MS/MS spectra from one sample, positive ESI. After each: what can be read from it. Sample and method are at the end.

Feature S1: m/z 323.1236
122.0712[7.6%]; 158.0813[85.5%] = C7H12NO3+; 187.0872[6.1%] = C11H11N2O+; 188.0946[7.1%]; 204.0871[15.2%] = C8H14NO5+; 207.0549[6.5%] = C13H7N2O+; 233.0704[3.7%] = C15H9N2O+; 247.1071[11.0%] = C13H15N2O3+; 251.0795[3.3%]; 260.0917[3.0%]; 261.1228[6.0%] = C14H17N2O3+; 273.0870[39.9%] = C14H13N2O4+; 277.0921[18.8%]; 277.1185[8.8%] = C14H17N2O4+; 278.1243[34.8%]; 287.1006[6.4%]; 291.0975[82.1%] = C14H15N2O5+; 291.1310[5.5%]; 305.1122[29.7%]; 305.1491[12.7%]; 306.0971[3.2%]; 323.1232[100.0%] = C15H19N2O6+ precursor
Identity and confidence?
Tentative composition C15H19N2O6+. Estimated probability 0.77. Elutes at 2.4 min.

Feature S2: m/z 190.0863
130.0653[100.0%] = C9H8N+; 146.0600[6.0%] = C9H8NO+; 158.0602[45.3%] = C10H8NO+; 177.0330[5.4%]; 190.0859[57.9%] = C11H12NO2+ precursor
What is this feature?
Likely formula C11H11NO2 ([M+H]+, ion C11H12NO2+). Estimated probability 0.97. Elutes at 2.2 min.
Possible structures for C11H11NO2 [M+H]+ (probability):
  Indole-3-propionic acid, O=C(O)CCc1c[nH]c2ccccc12 (0.34)
  none of these (0.66)

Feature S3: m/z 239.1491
89.0598[100.0%] = C4H9O2+; 107.0704[3.4%]; 133.0860[40.6%] = C6H13O3+; 165.1026[3.5%]; 177.1131[3.9%]; 203.1195[4.1%]; 207.0774[4.0%]; 221.0954[7.5%]; 221.1297[8.1%]
Annotation?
Ion formula C10H23O6+; adduct and structure open. May be an in-source fragment. Estimated probability 1.00. Elutes at 2.2 min.

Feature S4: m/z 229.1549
84.0809[51.8%] = C5H10N+; 85.0649[82.4%] = C5H9O+; 86.0966[16.1%] = C5H12N+; 100.0758[24.6%] = C5H10NO+; 102.0915[6.7%] = C5H12NO+; 111.0441[9.0%] = C6H7O2+; 116.0707[28.9%] = C5H10NO2+; 128.0707[18.2%] = C6H10NO2+; 184.1334[28.2%] = C10H18NO2+; 194.1176[7.9%] = C11H16NO2+; 212.1283[100.0%] = C11H18NO3+; 229.1547[18.9%] = C11H21N2O3+ precursor
Best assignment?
Ion formula C11H21N2O3+; adduct and structure open. Estimated probability 1.00. Elutes at 2.2 min.

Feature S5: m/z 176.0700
97.0078[9.0%]; 106.9920[11.6%]; 125.0026[35.1%]; 130.0652[62.5%] = C9H8N+; 148.0758[7.1%] = C9H10NO+; 158.0032[7.1%]; 158.0602[54.1%] = C10H8NO+; 176.0706[100.0%] = C10H10NO2+ precursor
Which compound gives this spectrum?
Likely formula C10H9NO2 ([M+H]+, ion C10H10NO2+). Estimated probability 0.91. Elutes at 2.3 min.

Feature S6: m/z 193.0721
79.0293[0.5%]; 81.0449[2.7%] = C4H5N2+; 122.0713[1.7%] = C6H8N3+; 124.0871[0.9%]; 140.0819[6.0%]; 147.0822[0.6%]; 147.0906[0.6%]; 148.0504[0.7%] = C7H6N3O+; 166.0613[13.6%] = C7H8N3O2+; 168.0768[1.4%]; 193.0723[100.0%] = C8H9N4O2+ precursor
Identity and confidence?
Ion formula C8H9N4O2+; adduct and structure open. Estimated probability 0.96. Elutes at 2.3 min.
Possible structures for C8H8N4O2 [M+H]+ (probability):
  6,7-dimethyl-1H-pteridine-2,4-dione, Cc1nc2[nH]c(=O)[nH]c(=O)c2nc1C (0.23)
  7,8-dimethylpteridine-2,4-dione, Cc1cnc2c(=O)[nH]c(=O)nc-2n1C (0.16)
  1,6-dimethylpteridine-2,4-dione, Cc1cnc2c(n1)c(=O)[nH]c(=O)n2C (0.03)
  Cc1cn(C)c2nc(=O)[nH]c(=O)c-2n1 (in silico) (0.03)
  none of these (0.55)

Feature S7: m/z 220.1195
91.0544[10.4%] = C7H7+; 136.0619[100.0%] = C5H6N5+ protonated adenine; 148.0621[3.1%]; 185.0822[6.8%] = C10H9N4+; 202.1087[10.9%] = C10H12N5+; 220.1188[23.8%] = C10H14N5O+ precursor
What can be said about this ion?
Best structure, with high confidence: Zeatin, CC(=CCNc1nc[nH]c2ncnc1-2)CO (C10H13N5O, [M+H]+). Estimated probability 0.93. Elutes at 2.3 min.
Possible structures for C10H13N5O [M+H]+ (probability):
  Zeatin, CC(=CCNc1nc[nH]c2ncnc1-2)CO (0.93)
  none of these (0.07)

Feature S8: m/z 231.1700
86.0966[50.2%] = C5H12N+; 100.0758[15.4%] = C5H10NO+; 104.1071[4.8%] = C5H14NO+; 110.0599[7.8%] = C6H8NO+; 111.0441[15.0%] = C6H7O2+; 112.0757[5.9%] = C6H10NO+; 114.0915[19.6%] = C6H12NO+; 128.0706[29.5%] = C6H10NO2+; 140.0706[8.7%]; 154.0863[17.6%] = C8H12NO2+; 164.0707[5.0%]; 168.1385[25.2%] = C10H18NO+; 182.0813[83.9%]; 186.1124[5.2%] = C9H16NO3+; 186.1491[9.8%] = C10H20NO2+; 196.1333[100.0%] = C11H18NO2+; 213.1598[3.7%]; 214.1093[13.7%]; 214.1439[55.7%] = C11H20NO3+; 231.1701[22.9%] = C11H23N2O3+ precursor
What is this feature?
Ion formula C11H23N2O3+; adduct and structure open. Likely class: Fatty Acyls. Estimated probability 1.00. Elutes at 2.1 min.
Possible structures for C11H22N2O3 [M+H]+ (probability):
  NC(=O)CCCCC(=O)NCCCCCO (in silico) (0.14)
  none of these (0.86)

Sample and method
Species: Pseudo-nitzschia delicatissima
MS platform: Q-Exactive
Extract: filtered (DOM)
Material: culture dissolved organic matter
Title: Pseudonitzschia Metabolomes
